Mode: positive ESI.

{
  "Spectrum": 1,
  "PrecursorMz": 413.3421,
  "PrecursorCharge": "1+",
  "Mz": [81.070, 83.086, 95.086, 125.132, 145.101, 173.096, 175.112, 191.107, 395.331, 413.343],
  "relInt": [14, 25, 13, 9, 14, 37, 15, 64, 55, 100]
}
The ion is C28H45O2+. Likely class: Steroids and steroid derivatives. (p = 1.00). tR 8.0 min.
Assigned peaks: 413.343 precursor; 395.331 C28H43O+ (H2O lost); 191.107 C12H15O2+; 175.112 C12H15O+; 173.096 C12H13O+; 145.101 C11H13+; 125.132 C9H17+; 95.086 C7H11+; 83.086 C6H11+; 81.070 C6H9+

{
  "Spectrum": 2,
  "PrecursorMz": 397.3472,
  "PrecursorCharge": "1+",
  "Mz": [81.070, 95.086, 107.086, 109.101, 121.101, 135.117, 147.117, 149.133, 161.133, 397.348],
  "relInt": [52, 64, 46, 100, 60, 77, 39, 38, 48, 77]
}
The ion is C28H45O+. Likely class: Steroids and steroid derivatives. (p = 1.00). tR 8.1 min.
Possible structures for C28H44O [M+H]+ (probability): ergosta-5,7,24(28)-trien-3beta-ol, C=C(CCC(C)C1CCC2C3=CC=C4CC(O)CCC4(C)C3CCC21C)C(C)C (8%); Vitamin D2, C=C1CCC(O)CC1=CC=C1CCCC2(C)C1CCC2C(C)C=CC(C)C(C)C (5%); other (87%)
Assigned peaks: 397.348 precursor; 161.133 C12H17+; 149.133 C11H17+; 147.117 C11H15+; 135.117 C10H15+; 121.101 C9H13+; 109.101 C8H13+; 107.086 C8H11+; 95.086 C7H11+; 81.070 C6H9+

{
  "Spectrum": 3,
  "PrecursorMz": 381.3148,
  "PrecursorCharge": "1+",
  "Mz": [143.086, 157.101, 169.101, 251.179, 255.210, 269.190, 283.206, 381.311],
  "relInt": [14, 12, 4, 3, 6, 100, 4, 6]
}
Formula only (level 4): ion C27H41O+; adduct uncertain. tR 8.2 min.
Assigned peaks: 269.190 C19H25O+ (C8H16 lost); 255.210 C19H27+ (C8H14O lost); 157.101 C12H13+; 143.086 C11H11+

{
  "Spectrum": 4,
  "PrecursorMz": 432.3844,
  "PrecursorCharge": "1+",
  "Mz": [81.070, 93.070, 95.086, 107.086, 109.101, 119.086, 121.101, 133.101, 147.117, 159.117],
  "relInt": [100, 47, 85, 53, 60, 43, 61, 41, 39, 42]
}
The ion is C28H50NO2+. (p = 0.93). tR 8.2 min.
Assigned peaks: 159.117 C12H15+; 147.117 C11H15+; 133.101 C10H13+; 121.101 C9H13+; 119.086 C9H11+; 109.101 C8H13+; 107.086 C8H11+; 95.086 C7H11+; 93.070 C7H9+; 81.070 C6H9+

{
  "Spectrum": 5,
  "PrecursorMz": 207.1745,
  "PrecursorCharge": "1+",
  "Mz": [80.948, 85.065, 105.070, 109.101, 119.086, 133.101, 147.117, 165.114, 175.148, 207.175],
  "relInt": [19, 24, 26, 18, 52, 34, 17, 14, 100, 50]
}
The ion is C14H23O+. (p = 0.99). tR 8.3 min.
Assigned peaks: 207.175 precursor; 175.148 C13H19+ (CH4O lost); 147.117 C11H15+ (C3H8O lost); 133.101 C10H13+ (C4H10O lost); 119.086 C9H11+ (C5H12O lost); 109.101 C8H13+ (C6H10O lost); 105.070 C8H9+ (C6H14O lost); 85.065 C5H9O+ (C9H14 lost)

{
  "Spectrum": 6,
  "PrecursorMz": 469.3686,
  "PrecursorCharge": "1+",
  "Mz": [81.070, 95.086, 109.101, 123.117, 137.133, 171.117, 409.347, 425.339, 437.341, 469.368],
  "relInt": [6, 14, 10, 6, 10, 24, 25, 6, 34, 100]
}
The ion is C31H49O3+. (p = 0.98). tR 8.7 min.
Possible structures for C31H48O3 [M+H]+ (probability): methyl betulonate, C=C(C)C1CCC2(C(=O)OC)CCC3(C)C(CCC4C5(C)CCC(=O)C(C)(C)C5CCC43C)C12 (25%); C=C(C=O)C1CCC2(C(=O)OC)CCC3(C)C(CCC4C5(C)CCCC(C)(C)C5CCC43C)C12 (4%); COC(=O)C1(C)CCC2(C)CCC3(C)C4CCC5(C)C(C)=CC(=O)CC5C4(C)CCC3(C)C2C1 (in silico) (3%); other (68%)
Assigned peaks: 469.368 precursor; 437.341 C30H45O2+ (CH4O lost); 409.347 C29H45O+ (C2H4O2 lost); 171.117 C13H15+; 137.133 C10H17+; 123.117 C9H15+; 109.101 C8H13+; 95.086 C7H11+; 81.070 C6H9+

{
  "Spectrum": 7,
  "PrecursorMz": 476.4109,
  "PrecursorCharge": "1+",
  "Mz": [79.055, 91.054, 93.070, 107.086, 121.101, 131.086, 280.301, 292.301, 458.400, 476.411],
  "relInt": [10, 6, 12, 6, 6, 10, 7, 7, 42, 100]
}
Ion formula probably C30H54NO3+. (p = 0.80). tR 8.7 min.
Possible structures for C30H53NO3 [M+H]+ (probability): CC(CCCNCCCO)C1CCC2(C)C3CC=C4C(CCC(O)C4(C)C)C3(C)C(O)CC12C (14%); other (86%)
Assigned peaks: 476.411 precursor; 458.400 C30H52NO2+ (H2O lost); 292.301 C20H38N+ (C10H16O3 lost); 280.301 C19H38N+ (C11H16O3 lost); 131.086 C10H11+; 121.101 C9H13+; 107.086 C8H11+; 93.070 C7H9+; 91.054 C7H7+; 79.055 C6H7+

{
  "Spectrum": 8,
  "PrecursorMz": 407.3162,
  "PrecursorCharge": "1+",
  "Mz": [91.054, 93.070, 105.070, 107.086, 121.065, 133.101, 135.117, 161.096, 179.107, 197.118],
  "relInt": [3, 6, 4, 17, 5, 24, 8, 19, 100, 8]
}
Likely formula C25H42O4 ([M+H]+, ion C25H43O4+). (p = 0.91). tR 8.8 min.
Possible structures for C25H42O4 [M+H]+ (probability): CCCCCCCCCCCCCC(=O)OC1CC(C)(C)C2=CC(=O)OC2(C)C1 (in silico) (21%); other (79%)
Assigned peaks: 197.118 C11H17O3+; 179.107 C11H15O2+; 161.096 C11H13O+; 135.117 C10H15+; 133.101 C10H13+; 121.065 C8H9O+; 107.086 C8H11+; 93.070 C7H9+

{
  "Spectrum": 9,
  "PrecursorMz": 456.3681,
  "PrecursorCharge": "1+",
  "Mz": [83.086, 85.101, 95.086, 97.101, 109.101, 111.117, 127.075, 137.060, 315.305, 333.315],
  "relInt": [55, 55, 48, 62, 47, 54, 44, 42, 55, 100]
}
Likely formula C26H46O5 ([M+NH4]+, ion C26H50NO5+). (p = 0.97). tR 9.1 min.
Assigned peaks: 333.315 C23H41O+ (C3H9NO4 lost); 315.305 C23H39+ (C3H11NO5 lost); 137.060 C8H9O2+; 127.075 C7H11O2+; 111.117 C8H15+; 109.101 C8H13+; 97.101 C7H13+; 95.086 C7H11+; 85.101 C6H13+; 83.086 C6H11+

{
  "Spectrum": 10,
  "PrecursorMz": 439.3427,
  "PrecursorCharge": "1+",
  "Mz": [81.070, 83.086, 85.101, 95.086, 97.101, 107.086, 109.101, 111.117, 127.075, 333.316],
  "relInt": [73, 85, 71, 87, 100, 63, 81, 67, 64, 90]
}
The ion is C26H47O5+. This ion alone may not settle the call. (p = 0.96). tR 9.1 min.
Assigned peaks: 333.316 C23H41O+ (C3H6O4 lost); 127.075 C7H11O2+; 111.117 C8H15+; 109.101 C8H13+; 107.086 C8H11+; 97.101 C7H13+; 95.086 C7H11+; 85.101 C6H13+; 83.086 C6H11+; 81.070 C6H9+

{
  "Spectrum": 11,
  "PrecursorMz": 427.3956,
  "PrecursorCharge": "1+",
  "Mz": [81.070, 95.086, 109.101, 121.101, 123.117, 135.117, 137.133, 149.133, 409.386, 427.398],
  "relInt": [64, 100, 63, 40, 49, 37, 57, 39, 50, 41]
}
Likely formula C30H50O ([M+H]+, ion C30H51O+). Likely class: Prenol lipids. (p = 0.93). tR 9.1 min.
Possible structures for C30H50O [M+H]+ (probability): Friedelin, CC1C(=O)CCC2C1(C)CCC1C2(C)CCC2(C)C3CC(C)(C)CCC3(C)CCC12C (48%); Germanicol, CC1(C)C=C2C3CCC4C5(C)CCC(O)C(C)(C)C5CCC4(C)C3(C)CCC2(C)CC1 (8%); CC1C(=O)CCC2C1(C)CCC1(C)C3(C)CCC4(C)CCC(C)(C)CC4C3CCC21C (5%); CC1CC(C)(C)CC2C1CCC1(C)C3CCC4(C)C(C)C(=O)CCC4C3(C)CCC21C (3%); other (36%)
Assigned peaks: 427.398 precursor; 149.133 C11H17+; 137.133 C10H17+; 135.117 C10H15+; 123.117 C9H15+; 121.101 C9H13+; 109.101 C8H13+; 95.086 C7H11+; 81.070 C6H9+

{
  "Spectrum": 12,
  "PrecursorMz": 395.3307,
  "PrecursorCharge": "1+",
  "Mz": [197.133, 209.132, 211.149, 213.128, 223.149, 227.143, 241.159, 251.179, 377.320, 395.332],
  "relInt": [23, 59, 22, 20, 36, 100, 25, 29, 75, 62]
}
The ion is C28H43O+. (p = 1.00). tR 9.2 min.
Assigned peaks: 395.332 precursor; 377.320 C28H41+ (H2O lost); 251.179 C19H23+ (C9H20O lost); 241.159 C17H21O+ (C11H22 lost); 227.143 C16H19O+ (C12H24 lost); 223.149 C17H19+ (C11H24O lost); 213.128 C15H17O+ (C13H26 lost); 211.149 C16H19+ (C12H24O lost); 209.132 C16H17+ (C12H26O lost); 197.133 C15H17+ (C13H26O lost)

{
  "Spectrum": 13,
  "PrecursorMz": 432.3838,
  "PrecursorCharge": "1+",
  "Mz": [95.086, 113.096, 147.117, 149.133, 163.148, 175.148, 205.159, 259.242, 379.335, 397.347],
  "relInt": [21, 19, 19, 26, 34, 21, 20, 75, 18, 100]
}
Likely formula C28H46O2 ([M+NH4]+, ion C28H50NO2+). (p = 0.83). tR 9.3 min.
Assigned peaks: 397.347 C28H45O+ (H2O + NH3 lost); 379.335 C28H43+ (2 H2O + NH3 lost); 259.242 C19H31+ (C9H19NO2 lost); 205.159 C14H21O+; 175.148 C13H19+; 163.148 C12H19+; 149.133 C11H17+; 147.117 C11H15+; 113.096 C7H13O+; 95.086 C7H11+

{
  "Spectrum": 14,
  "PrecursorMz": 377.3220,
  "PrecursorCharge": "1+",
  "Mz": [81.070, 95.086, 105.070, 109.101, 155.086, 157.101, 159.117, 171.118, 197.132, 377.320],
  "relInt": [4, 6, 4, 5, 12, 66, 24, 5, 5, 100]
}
The ion is C28H41+. (p = 0.92). tR 9.3 min.
Assigned peaks: 377.320 precursor; 197.132 C15H17+ (C13H24 lost); 171.118 C13H15+; 159.117 C12H15+; 157.101 C12H13+; 155.086 C12H11+; 109.101 C8H13+; 105.070 C8H9+; 95.086 C7H11+; 81.070 C6H9+

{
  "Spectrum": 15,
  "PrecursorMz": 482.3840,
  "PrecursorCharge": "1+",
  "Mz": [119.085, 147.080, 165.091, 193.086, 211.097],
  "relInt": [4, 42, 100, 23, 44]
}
Formula only (level 4): ion C28H52NO5+; adduct uncertain. tR 9.3 min.
Assigned peaks: 211.097 C11H15O4+; 193.086 C11H13O3+; 165.091 C10H13O2+; 147.080 C10H11O+

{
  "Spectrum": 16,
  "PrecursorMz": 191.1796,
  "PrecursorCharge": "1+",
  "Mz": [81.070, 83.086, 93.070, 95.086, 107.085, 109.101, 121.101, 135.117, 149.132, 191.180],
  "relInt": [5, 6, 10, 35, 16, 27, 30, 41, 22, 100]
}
The ion is C14H23+. (p = 1.00). tR 9.4 min.
Assigned peaks: 191.180 precursor; 149.132 C11H17+ (C3H6 lost); 135.117 C10H15+ (C4H8 lost); 121.101 C9H13+ (C5H10 lost); 109.101 C8H13+ (C6H10 lost); 107.085 C8H11+ (C6H12 lost); 95.086 C7H11+ (C7H12 lost); 93.070 C7H9+ (C7H14 lost); 83.086 C6H11+ (C8H12 lost); 81.070 C6H9+ (C8H14 lost)

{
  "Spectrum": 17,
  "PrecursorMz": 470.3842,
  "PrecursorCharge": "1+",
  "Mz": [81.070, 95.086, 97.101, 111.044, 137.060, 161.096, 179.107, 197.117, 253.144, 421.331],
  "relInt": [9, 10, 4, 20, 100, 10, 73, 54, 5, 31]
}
Formula only (level 4): ion C27H52NO5+; adduct uncertain. tR 9.4 min.
Assigned peaks: 421.331 C26H45O4+ (CH7NO lost); 253.144 C14H21O4+; 197.117 C11H17O3+; 179.107 C11H15O2+; 161.096 C11H13O+; 137.060 C8H9O2+; 111.044 C6H7O2+; 95.086 C7H11+; 81.070 C6H9+

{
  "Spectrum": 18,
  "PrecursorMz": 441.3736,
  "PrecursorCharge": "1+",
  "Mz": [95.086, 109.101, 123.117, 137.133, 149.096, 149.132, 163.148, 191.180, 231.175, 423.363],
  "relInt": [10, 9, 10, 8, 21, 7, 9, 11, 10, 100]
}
The ion is C30H49O2+. (p = 1.00). tR 9.4 min.
Assigned peaks: 423.363 C30H47O+ (H2O lost); 231.175 C16H23O+; 191.180 C14H23+; 163.148 C12H19+; 149.132 C11H17+; 149.096 C10H13O+; 137.133 C10H17+; 123.117 C9H15+; 109.101 C8H13+; 95.086 C7H11+

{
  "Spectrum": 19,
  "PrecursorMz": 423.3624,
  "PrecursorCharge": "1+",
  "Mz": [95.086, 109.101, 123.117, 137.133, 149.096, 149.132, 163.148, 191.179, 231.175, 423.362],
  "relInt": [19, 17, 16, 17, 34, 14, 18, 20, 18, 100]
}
The ion is C30H47O+. Likely class: Prenol lipids. (p = 0.99) Co-elutes with scan 18, which gives this ion as a fragment: possibly formed in the source. tR 9.4 min.
Assigned peaks: 423.362 precursor; 231.175 C16H23O+ (C14H24 lost); 191.179 C14H23+; 163.148 C12H19+; 149.132 C11H17+; 149.096 C10H13O+; 137.133 C10H17+; 123.117 C9H15+; 109.101 C8H13+; 95.086 C7H11+

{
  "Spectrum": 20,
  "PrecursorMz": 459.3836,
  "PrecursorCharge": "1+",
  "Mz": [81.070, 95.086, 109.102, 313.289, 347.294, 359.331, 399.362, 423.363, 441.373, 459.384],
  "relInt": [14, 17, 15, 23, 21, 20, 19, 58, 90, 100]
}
The ion is C30H51O3+. (p = 1.00). tR 9.4 min.
Assigned peaks: 459.384 precursor; 441.373 C30H49O2+ (H2O lost); 423.363 C30H47O+ (2 H2O lost); 399.362 C28H47O+ (C2H4O2 lost); 359.331 C25H43O+ (C5H8O2 lost); 347.294 C23H39O2+ (C7H12O lost); 313.289 C23H37+ (C7H14O3 lost); 109.102 C8H13+; 95.086 C7H11+; 81.070 C6H9+

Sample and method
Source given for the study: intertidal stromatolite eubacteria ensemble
MS platform: Q Exactive
Preparation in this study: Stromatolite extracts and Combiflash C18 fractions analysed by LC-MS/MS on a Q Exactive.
Sample: setting: intertidal pool
Data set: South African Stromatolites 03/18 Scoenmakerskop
